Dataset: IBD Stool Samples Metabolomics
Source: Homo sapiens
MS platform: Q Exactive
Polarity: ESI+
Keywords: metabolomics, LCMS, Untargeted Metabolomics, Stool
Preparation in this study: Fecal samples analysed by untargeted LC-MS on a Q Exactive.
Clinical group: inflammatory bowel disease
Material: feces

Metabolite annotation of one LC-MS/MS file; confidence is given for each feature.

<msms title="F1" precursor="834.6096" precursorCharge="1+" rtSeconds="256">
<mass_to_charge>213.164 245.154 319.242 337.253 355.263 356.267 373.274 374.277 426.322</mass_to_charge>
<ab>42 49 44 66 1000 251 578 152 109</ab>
<label>"C16H21+" "C16H21O2+" "C24H31+" "C24H33O+" "C24H35O2+" "" "C24H37O3+" "" "C24H44NO5+"</label>
</msms>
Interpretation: The ion is C48H84NO10+. Confidence 0.95.

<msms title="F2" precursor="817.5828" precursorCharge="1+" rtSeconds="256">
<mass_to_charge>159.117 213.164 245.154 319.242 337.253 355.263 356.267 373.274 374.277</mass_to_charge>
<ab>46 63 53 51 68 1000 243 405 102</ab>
<label>"C12H15+" "C16H21+" "C16H21O2+" "C24H31+" "C24H33O+" "C24H35O2+" "" "C24H37O3+" ""</label>
</msms>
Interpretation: The ion is C48H81O10+. Class: Steroids and steroid derivatives. Confidence 1.00.
Candidates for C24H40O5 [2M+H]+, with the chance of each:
- cholic acid, CC(CCC(=O)O)C1CCC2C3C(O)CC4CC(O)CCC4(C)C3CC(O)C12C, p=30%
- none of these, p=70%

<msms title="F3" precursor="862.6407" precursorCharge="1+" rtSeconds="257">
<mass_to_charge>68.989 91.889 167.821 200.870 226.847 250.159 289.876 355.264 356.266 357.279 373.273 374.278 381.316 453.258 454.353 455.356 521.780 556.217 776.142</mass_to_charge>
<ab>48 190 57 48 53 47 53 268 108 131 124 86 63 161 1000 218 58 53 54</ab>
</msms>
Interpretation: Unknown.

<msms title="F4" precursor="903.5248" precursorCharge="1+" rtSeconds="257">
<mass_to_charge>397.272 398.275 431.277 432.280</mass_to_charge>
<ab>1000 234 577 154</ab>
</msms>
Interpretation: Unknown.

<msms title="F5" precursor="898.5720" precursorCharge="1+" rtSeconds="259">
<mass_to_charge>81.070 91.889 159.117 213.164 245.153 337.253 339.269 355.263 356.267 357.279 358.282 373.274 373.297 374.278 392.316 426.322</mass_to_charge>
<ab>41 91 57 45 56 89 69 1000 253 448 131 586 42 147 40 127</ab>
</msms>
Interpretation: Unassigned.

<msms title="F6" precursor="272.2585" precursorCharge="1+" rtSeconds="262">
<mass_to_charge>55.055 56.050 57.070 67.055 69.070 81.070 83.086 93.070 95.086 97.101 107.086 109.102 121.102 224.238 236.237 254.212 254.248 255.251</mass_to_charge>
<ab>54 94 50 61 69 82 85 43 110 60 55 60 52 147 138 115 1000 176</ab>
<label>"C4H7+" "C3H6N+" "C4H9+" "C5H7+" "C5H9+" "C6H9+" "C6H11+" "C7H9+" "C7H11+" "C7H13+" "C8H11+" "C8H13+" "C9H13+" "C15H30N+ (CH4O2 lost)" "C16H30N+ (2 H2O lost)" "" "C16H32NO+ (H2O lost)" ""</label>
</msms>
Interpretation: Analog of SPB 17:1;O2; mass difference -14.0157, -CH2. That gives C16H33NO2 ([M+H]+). Reads as one CH2 fewer (demethylated form or lower homolog). The formula is firmer than the structure.

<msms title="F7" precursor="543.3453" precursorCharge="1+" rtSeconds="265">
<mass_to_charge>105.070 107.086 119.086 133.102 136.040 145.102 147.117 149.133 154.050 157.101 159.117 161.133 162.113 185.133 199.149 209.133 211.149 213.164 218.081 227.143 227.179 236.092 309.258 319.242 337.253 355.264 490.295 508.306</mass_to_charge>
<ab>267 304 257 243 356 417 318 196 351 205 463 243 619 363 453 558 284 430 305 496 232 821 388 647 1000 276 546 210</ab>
<label>"C8H9+" "C8H11+" "C9H11+" "C10H13+" "" "C11H13+" "C11H15+" "C11H17+" "C7H8NO3+" "C12H13+" "C12H15+" "C12H17+" "" "C14H17+" "C15H19+" "" "C16H19+" "C16H21+" "" "C16H19O+" "C17H23+" "C12H14NO4+" "" "C16H35N2O2S+" "C16H37N2O3S+" "" "" ""</label>
</msms>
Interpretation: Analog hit: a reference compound | CC(CCC(=O)NCCS(=O)(=O)O)C1CCC2C3CCC4CC(O)CCC4(C)C3CC(=O)C12C | [M+NH4]+ | delta +28.0313 | +C2H4. Likely C28H47NO6S, observed as [M+NH4]+. Treat the relationship as a lead only.

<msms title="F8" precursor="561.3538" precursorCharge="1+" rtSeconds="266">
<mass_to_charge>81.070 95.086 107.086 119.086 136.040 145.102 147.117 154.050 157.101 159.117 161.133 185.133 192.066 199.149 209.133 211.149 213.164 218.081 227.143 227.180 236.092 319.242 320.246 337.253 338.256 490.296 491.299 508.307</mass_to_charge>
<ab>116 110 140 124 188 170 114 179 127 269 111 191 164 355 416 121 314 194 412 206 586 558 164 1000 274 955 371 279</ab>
<label>"C6H9+" "C7H11+" "C8H11+" "C9H11+" "C7H6NO2+" "C11H13+" "C11H15+" "C7H8NO3+" "C12H13+" "C12H15+" "C12H17+" "C14H17+" "C10H10NO3+" "C15H19+" "C16H17+" "C16H19+" "C16H21+" "C12H12NO3+" "C16H19O+" "C17H23+" "C12H14NO4+" "C24H31+" "" "C24H33O+" "" "C31H40NO4+ (H9NO3 lost)" "" "C31H42NO5+ (2 H2O + NH3 lost)"</label>
</msms>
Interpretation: Ion C31H49N2O7+, likely [M+NH4]+ of C31H45NO7; structure open. Class: Steroids and steroid derivatives. Confidence 0.97.
Candidates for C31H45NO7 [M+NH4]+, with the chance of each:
- CC(CCC(=O)Nc1ccc(O)c(C(=O)O)c1)C1CCC2C3C(O)CC4CC(O)CCC4(C)C3CC(O)C12C (in silico), p=15%
- none of these, p=85%
